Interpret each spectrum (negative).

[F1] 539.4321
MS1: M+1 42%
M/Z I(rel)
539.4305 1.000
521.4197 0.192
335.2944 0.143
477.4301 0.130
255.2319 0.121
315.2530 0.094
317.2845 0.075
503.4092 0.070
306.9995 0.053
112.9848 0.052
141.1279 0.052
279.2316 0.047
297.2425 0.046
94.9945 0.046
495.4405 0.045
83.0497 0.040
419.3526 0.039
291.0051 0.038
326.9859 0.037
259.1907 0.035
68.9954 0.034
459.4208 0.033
Ion C32H59O6-, likely [M-H]- of C32H60O6; structure open. (p = 0.95). Retention time: 691 s. Collision energy 35.
Fragment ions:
  m/z 83.0497 C5H7O-
  m/z 141.1279 C9H17O-
  m/z 255.2319 C16H31O2-
  m/z 259.1907 C14H27O4-
  m/z 279.2316 C18H31O2-
  m/z 297.2425 C18H33O3-
  m/z 315.2530 C18H35O4-
  m/z 335.2944 C22H39O2-
  m/z 477.4301 C31H57O3- (loss of CH2O3)
  m/z 495.4405 C31H59O4- (loss of CO2)
  m/z 503.4092 C32H55O4- (loss of 2 H2O)
  m/z 521.4197 C32H57O5- (loss of H2O)
  m/z 539.4305 C32H59O6- precursor

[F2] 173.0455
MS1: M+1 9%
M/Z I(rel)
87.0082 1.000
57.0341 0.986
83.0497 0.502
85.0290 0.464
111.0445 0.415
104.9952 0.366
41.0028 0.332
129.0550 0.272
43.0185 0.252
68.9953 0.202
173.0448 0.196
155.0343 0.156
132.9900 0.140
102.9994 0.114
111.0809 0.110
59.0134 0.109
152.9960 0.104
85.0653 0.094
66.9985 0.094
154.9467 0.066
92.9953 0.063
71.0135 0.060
Composition C7H9O5-; not identified further. (p = 1.00). Retention time: 692 s. Collision energy 35.
Fragment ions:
  m/z 41.0028 C2HO-
  m/z 43.0185 C2H3O-
  m/z 57.0341 C3H5O-
  m/z 59.0134 C2H3O2-
  m/z 71.0135 C3H3O2-
  m/z 83.0497 C5H7O- (loss of C2H2O4)
  m/z 85.0290 C4H5O2- (loss of C3H4O3)
  m/z 85.0653 C5H9O- (loss of C2O4)
  m/z 87.0082 C3H3O3- (loss of C4H6O2)
  m/z 111.0445 C6H7O2- (loss of CH2O3)
  m/z 129.0550 C6H9O3- (loss of CO2)
  m/z 155.0343 C7H7O4- (loss of H2O)
  m/z 173.0448 C7H9O5- precursor

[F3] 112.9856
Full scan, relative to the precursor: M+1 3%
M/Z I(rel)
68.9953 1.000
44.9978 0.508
Composition C2F3O2-; not identified further. May be an in-source fragment. (p = 0.98). Retention time: 690 s. Collision energy 35.
Fragment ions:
  m/z 68.9953 CF3- (loss of CO2)

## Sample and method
Source: Homo sapiens
MS platform: Thermo Orbitrap Fusion Lumos Tribrid
Preparation in this study: Bone marrow serum, untargeted LC-MS on Orbitrap Fusion Lumos, HILIC and reversed-phase columns, positive and negative ionisation.
Sample metadata: clinical group: leukemia, short-term responder to CD19 CAR T therapy; treatment: CD19 CAR T cell therapy; material: bone marrow serum; time: day 28 after CAR T infusion; method: reversed-phase negative
Data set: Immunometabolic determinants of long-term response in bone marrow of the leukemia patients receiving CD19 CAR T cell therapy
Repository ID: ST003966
